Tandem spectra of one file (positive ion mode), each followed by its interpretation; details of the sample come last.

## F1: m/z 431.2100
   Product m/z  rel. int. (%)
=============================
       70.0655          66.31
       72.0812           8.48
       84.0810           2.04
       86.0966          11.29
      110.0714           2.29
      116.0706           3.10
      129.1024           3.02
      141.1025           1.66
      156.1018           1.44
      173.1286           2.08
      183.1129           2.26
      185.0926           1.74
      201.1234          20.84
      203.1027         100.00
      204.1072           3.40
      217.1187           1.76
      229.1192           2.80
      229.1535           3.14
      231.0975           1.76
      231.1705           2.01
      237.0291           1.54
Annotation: C18H31N4O8+; most likely C18H30N4O8 as [M+H]+. No structure assigned. Likely class: Polypeptides. RT = 80 s.
Peak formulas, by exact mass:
  m/z 70.0655 C4H8N+
  m/z 72.0812 C4H10N+
  m/z 86.0966 C5H12N+
  m/z 201.1234 C9H17N2O3+
  m/z 203.1027 C8H15N2O4+
Structure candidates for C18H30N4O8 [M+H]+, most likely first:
  CCC(C)C(NC(=O)C(N)CC(=O)O)C(=O)N1CCCC1C(=O)NC(CO)C(=O)O (in silico) 0.11
  CC(C)CC(NC(=O)C(N)CC(=O)O)C(=O)N1CCCC1C(=O)NC(CO)C(=O)O (in silico) 0.06
  something else 0.83

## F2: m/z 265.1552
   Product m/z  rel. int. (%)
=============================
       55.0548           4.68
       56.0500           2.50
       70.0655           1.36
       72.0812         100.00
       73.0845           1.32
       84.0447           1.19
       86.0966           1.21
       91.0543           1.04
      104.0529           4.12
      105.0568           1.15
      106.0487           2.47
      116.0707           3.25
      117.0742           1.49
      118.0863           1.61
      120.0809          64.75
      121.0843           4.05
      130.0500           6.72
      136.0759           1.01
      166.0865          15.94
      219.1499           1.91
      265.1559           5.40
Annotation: C14H20N2O3, seen as [M+H]+. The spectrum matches Valylphenylalanine, CC(C)C(N)C(=O)NC(Cc1ccccc1)C(=O)O (MSI level 2). A positional isomer or stereoisomer could give the same spectrum. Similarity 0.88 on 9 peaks. RT = 96 s.
Peak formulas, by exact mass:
  m/z 55.0548 C4H7+
  m/z 56.0500 C3H6N+
  m/z 70.0655 C4H8N+
  m/z 72.0812 C4H10N+ valine immonium
  m/z 86.0966 C5H12N+
  m/z 116.0707 C5H10NO2+
  m/z 120.0809 C8H10N+ phenylalanine immonium
  m/z 166.0865 C9H12NO2+ from *NC(Cc1ccccc1)C(=O)O
  m/z 265.1559 C14H21N2O3+ (precursor)

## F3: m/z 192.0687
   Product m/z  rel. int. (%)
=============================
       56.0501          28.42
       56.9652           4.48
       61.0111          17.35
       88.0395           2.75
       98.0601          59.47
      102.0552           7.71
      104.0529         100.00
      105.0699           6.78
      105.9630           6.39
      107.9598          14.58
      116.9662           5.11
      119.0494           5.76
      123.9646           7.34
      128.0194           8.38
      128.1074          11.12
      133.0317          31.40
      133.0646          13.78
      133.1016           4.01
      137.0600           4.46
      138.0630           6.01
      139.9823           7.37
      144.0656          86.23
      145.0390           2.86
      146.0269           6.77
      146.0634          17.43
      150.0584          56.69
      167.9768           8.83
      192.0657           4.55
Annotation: C7H13NO3S, [M+H]+: N-acetyl-dl-methionine or an isomer (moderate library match). CSCCC(N=C(C)O)C(=O)O Alternative with the same formula: CCCC(=O)NC(CS)C(=O)O. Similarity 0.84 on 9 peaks. RT = 71 s.
Peak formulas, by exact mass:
  m/z 56.0501 C3H6N+
  m/z 61.0111 C2H5S+
  m/z 98.0601 C5H8NO+ (loss of C2H6O2S)
  m/z 102.0552 C4H8NO2+ (loss of C3H6OS)
  m/z 104.0529 C4H10NS+ (loss of C3H4O3)
  m/z 133.0317 C5H9O2S+ (loss of C2H5NO)
  m/z 144.0656 C6H10NO3+ (loss of CH4S)
  m/z 146.0634 C6H12NOS+ (loss of CH2O2)
  m/z 150.0584 C5H12NO2S+ (loss of C2H2O)

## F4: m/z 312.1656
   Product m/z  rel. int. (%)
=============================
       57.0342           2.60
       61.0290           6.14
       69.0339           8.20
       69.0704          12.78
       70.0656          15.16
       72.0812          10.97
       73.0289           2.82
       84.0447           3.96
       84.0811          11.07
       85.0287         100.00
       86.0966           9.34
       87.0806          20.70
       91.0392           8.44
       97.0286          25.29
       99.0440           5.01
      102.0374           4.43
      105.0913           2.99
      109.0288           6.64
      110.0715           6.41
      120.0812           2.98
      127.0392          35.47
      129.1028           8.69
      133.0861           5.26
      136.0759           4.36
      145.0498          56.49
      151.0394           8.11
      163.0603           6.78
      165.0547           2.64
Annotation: C12H26NO8+; most likely C12H22O8 as [M+NH4]+. No structure assigned. RT = 90 s.
Peak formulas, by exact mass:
  m/z 61.0290 C2H5O2+
  m/z 69.0339 C4H5O+
  m/z 69.0704 C5H9+
  m/z 85.0287 C4H5O2+
  m/z 87.0806 C5H11O+
  m/z 91.0392 C3H7O3+
  m/z 97.0286 C5H5O2+
  m/z 99.0440 C5H7O2+
  m/z 109.0288 C6H5O2+
  m/z 127.0392 C6H7O3+
  m/z 145.0498 C6H9O4+
  m/z 151.0394 C8H7O3+
  m/z 163.0603 C6H11O5+

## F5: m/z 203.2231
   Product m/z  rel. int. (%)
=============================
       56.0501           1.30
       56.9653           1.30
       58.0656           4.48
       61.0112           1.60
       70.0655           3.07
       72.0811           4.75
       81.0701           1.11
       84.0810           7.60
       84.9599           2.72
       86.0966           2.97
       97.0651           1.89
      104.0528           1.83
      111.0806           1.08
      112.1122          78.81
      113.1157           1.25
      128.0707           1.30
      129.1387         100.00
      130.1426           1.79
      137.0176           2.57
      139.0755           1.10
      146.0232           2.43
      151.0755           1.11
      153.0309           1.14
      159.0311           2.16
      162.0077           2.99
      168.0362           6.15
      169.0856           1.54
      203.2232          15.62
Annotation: Level 2: Spermine | C10H26N4 | [M+H]+ | NCCCNCCCCNCCCN Regioisomers cannot be ruled out by MS2. (Organic nitrogen compounds > Organonitrogen compounds). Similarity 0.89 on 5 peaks. RT = 79 s.
Peak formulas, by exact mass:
  m/z 58.0656 C3H8N+
  m/z 72.0811 C4H10N+
  m/z 84.0810 C5H10N+
  m/z 129.1387 C7H17N2+ from *CCCCNCCCN
  m/z 203.2232 C10H27N4+ (precursor)

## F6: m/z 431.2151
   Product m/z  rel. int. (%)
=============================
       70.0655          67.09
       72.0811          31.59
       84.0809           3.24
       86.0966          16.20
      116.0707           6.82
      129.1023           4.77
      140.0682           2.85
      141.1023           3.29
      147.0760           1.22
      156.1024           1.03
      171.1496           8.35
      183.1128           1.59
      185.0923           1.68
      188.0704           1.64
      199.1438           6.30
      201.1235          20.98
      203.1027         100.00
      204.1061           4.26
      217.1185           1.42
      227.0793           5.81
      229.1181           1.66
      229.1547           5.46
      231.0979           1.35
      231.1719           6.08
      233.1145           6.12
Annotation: C18H31N4O8+; most likely C18H30N4O8 as [M+H]+. No structure assigned. Likely class: Polypeptides. RT = 69 s.
Peak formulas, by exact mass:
  m/z 70.0655 C4H8N+
  m/z 72.0811 C4H10N+
  m/z 86.0966 C5H12N+
  m/z 116.0707 C5H10NO2+
  m/z 129.1023 C6H13N2O+
  m/z 171.1496 C9H19N2O+
  m/z 199.1438 C10H19N2O2+
  m/z 201.1235 C9H17N2O3+
  m/z 203.1027 C8H15N2O4+
  m/z 229.1547 C11H21N2O3+
  m/z 231.1719 C11H23N2O3+
  m/z 233.1145 C9H17N2O5+
Structure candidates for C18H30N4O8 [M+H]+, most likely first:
  CCC(C)C(NC(=O)C(N)CC(=O)O)C(=O)N1CCCC1C(=O)NC(CO)C(=O)O (in silico) 0.11
  CC(C)CC(NC(=O)C(N)CC(=O)O)C(=O)N1CCCC1C(=O)NC(CO)C(=O)O (in silico) 0.06
  something else 0.83

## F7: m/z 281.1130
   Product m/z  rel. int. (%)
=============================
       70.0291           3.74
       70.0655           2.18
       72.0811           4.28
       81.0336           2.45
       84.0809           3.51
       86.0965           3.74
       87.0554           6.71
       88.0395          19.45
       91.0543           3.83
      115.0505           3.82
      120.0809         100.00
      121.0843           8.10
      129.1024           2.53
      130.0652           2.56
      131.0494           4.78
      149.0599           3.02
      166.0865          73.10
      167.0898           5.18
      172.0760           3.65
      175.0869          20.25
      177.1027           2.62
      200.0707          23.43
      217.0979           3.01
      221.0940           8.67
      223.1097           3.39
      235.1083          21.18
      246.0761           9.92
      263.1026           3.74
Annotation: Putatively Asp-Phe (C13H16N2O5, [M+H]+): NC(CC(=O)O)C(=O)NC(Cc1ccccc1)C(=O)O. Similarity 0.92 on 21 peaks. RT = 73 s.
Peak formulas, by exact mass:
  m/z 70.0291 C3H4NO+
  m/z 88.0395 C3H6NO2+
  m/z 91.0543 C7H7+ benzyl/tropylium
  m/z 120.0809 C8H10N+ phenylalanine immonium
  m/z 130.0652 C9H8N+
  m/z 131.0494 C9H7O+
  m/z 149.0599 C9H9O2+ from *C(Cc1ccccc1)C(=O)O
  m/z 166.0865 C9H12NO2+ from *NC(Cc1ccccc1)C(=O)O
  m/z 172.0760 C11H10NO+
  m/z 175.0869 C10H11N2O+
  m/z 200.0707 C12H10NO2+ (loss of CH7NO3)
  m/z 217.0979 C12H13N2O2+ (loss of CH2O2 + H2O)
  m/z 235.1083 C12H15N2O3+ (loss of CH2O2)
  m/z 246.0761 C13H12NO4+ (loss of H2O + NH3)
  m/z 263.1026 C13H15N2O4+ (loss of H2O)

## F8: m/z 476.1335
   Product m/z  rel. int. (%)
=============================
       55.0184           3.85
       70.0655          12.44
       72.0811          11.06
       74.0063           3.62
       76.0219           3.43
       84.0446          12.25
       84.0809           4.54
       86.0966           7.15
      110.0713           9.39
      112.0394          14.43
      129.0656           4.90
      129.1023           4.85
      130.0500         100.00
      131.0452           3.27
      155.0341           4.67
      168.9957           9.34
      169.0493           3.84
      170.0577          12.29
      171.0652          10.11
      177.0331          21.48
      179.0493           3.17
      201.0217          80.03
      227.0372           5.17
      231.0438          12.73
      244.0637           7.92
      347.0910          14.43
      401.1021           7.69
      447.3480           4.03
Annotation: C18H26N3O10S+; most likely C18H25N3O10S as [M+H]+. No structure assigned. Likely class: Carboxylic acids and derivatives. RT = 98 s.
Peak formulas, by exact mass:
  m/z 70.0655 C4H8N+
  m/z 72.0811 C4H10N+
  m/z 84.0446 C4H6NO+
  m/z 84.0809 C5H10N+
  m/z 86.0966 C5H12N+
  m/z 110.0713 C5H8N3+
  m/z 112.0394 C5H6NO2+
  m/z 129.0656 C5H9N2O2+
  m/z 129.1023 C6H13N2O+
  m/z 130.0500 C5H8NO3+
  m/z 155.0341 C7H7O4+
  m/z 168.9957 C7H5O3S+
  m/z 170.0577 C8H10O4+•
  m/z 171.0652 C8H11O4+
  m/z 201.0217 C8H9O4S+
  m/z 227.0372 C10H11O4S+
  m/z 244.0637 C10H14NO4S+
  m/z 347.0910 C13H19N2O7S+
  m/z 401.1021 C16H21N2O8S+ (loss of C2H5NO2)

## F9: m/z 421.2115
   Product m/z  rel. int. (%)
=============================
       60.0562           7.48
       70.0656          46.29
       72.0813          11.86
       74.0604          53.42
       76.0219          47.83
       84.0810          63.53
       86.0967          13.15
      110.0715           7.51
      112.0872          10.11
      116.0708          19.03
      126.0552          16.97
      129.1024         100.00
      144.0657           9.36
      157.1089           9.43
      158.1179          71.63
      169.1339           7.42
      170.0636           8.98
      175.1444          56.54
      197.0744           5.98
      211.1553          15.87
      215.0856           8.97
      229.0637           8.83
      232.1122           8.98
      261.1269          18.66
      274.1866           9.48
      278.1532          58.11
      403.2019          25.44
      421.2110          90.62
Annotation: C17H33N4O6S+; most likely C17H32N4O6S as [M+H]+. No structure assigned. Likely class: Polypeptides. RT = 86 s.
Peak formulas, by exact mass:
  m/z 70.0656 C4H8N+
  m/z 72.0813 C4H10N+
  m/z 74.0604 C3H8NO+
  m/z 76.0219 C2H6NS+
  m/z 84.0810 C5H10N+
  m/z 86.0967 C5H12N+
  m/z 110.0715 C5H8N3+
  m/z 112.0872 C5H10N3+
  m/z 116.0708 C5H10NO2+
  m/z 126.0552 C6H8NO2+
  m/z 129.1024 C6H13N2O+
  m/z 144.0657 C6H10NO3+
  m/z 157.1089 C6H13N4O+
  m/z 158.1179 C8H16NO2+
  m/z 169.1339 C9H17N2O+
  m/z 170.0636 C8H12NOS+
  m/z 175.1444 C8H19N2O2+
  m/z 197.0744 C9H13N2OS+
  m/z 211.1553 C10H19N4O+
  m/z 232.1122 C9H18N3O2S+
  m/z 261.1269 C11H21N2O3S+
  m/z 278.1532 C11H24N3O3S+
  m/z 403.2019 C17H31N4O5S+ (loss of H2O)
  m/z 421.2110 C17H33N4O6S+ (precursor)

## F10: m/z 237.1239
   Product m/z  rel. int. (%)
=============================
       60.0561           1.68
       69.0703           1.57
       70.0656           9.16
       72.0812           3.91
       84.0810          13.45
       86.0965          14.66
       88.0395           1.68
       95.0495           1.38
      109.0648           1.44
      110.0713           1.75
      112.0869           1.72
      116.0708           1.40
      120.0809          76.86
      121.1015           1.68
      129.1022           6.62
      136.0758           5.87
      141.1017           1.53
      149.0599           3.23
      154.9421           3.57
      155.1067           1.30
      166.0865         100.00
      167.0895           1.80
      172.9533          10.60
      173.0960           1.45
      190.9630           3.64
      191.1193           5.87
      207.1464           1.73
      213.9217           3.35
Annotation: C12H17N2O3+; most likely C12H16N2O3 as [M+H]+. No structure assigned. Likely class: Carboxylic acids and derivatives. RT = 72 s.
Peak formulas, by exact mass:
  m/z 70.0656 C4H8N+
  m/z 84.0810 C5H10N+
  m/z 86.0965 C5H12N+
  m/z 120.0809 C8H10N+
  m/z 129.1022 C6H13N2O+
  m/z 136.0758 C8H10NO+
  m/z 166.0865 C9H12NO2+ (loss of C3H5NO)
Structure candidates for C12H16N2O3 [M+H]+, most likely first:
  Ala-phe, CC(N)C(=O)NC(Cc1ccccc1)C(=O)O 0.26
  beta-Ala-Phe, NCCC(=O)NC(Cc1ccccc1)C(=O)O 0.05
  2-[[2-(methylamino)acetyl]amino]-3-phenylpropanoic acid, CNCC(=O)NC(Cc1ccccc1)C(=O)O (in silico) 0.03
  something else 0.66

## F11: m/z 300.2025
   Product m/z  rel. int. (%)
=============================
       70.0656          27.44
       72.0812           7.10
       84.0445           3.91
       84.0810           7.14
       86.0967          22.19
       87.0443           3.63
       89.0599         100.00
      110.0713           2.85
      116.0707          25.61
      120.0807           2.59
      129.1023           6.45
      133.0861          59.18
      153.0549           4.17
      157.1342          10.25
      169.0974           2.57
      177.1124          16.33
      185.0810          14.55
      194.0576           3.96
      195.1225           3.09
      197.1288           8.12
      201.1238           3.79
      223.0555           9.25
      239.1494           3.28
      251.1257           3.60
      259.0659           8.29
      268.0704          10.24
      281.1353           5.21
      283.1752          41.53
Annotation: Composition C12H30NO7+; not identified further. Likely class: Organooxygen compounds. RT = 91 s.
Peak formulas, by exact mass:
  m/z 89.0599 C4H9O2+
  m/z 153.0549 C8H9O3+
  m/z 283.1752 C12H27O7+ (loss of NH3)

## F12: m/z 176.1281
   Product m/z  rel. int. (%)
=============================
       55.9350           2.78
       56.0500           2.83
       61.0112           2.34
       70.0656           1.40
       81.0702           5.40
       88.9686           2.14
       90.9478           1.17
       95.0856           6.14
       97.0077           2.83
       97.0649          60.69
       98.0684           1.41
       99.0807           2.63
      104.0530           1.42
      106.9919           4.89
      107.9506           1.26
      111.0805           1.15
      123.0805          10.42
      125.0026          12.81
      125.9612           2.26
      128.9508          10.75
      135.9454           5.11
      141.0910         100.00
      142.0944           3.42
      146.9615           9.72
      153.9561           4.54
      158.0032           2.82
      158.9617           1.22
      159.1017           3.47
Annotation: C8H18NO3+; most likely C8H14O3 as [M+NH4]+. No structure assigned. RT = 70 s.
Peak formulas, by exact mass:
  m/z 81.0702 C6H9+ (loss of C2H9NO3)
  m/z 95.0856 C7H11+ (loss of CH7NO3)
  m/z 97.0649 C6H9O+ (loss of C2H9NO2)
  m/z 123.0805 C8H11O+ (loss of 2 H2O + NH3)
  m/z 141.0910 C8H13O2+ (loss of H2O + NH3)
Structure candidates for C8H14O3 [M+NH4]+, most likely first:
  5-ethyl-5-[(1R)-1-hydroxyethyl]oxolan-2-one, CCC1(C(C)O)CCC(=O)O1 0.05
  4-ethyl-5-oxohexanoic acid, CCC(CCC(=O)O)C(C)=O 0.05
  6-(1-hydroxyethyl)-5-methyloxan-2-one, CC(O)C1OC(=O)CCC1C 0.04
  something else 0.86

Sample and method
Organism or sample type: Homo sapiens
Acquired on: Q Exactive
Preparation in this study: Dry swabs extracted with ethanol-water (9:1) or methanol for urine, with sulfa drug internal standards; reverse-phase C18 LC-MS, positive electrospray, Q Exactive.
Method: C18 positive ESI, Q Exactive
Extract: ethanol-water (9:1)
Clinical group: healthy
Material: vagina
Study: Amerindians UrbanizationGradient
Repository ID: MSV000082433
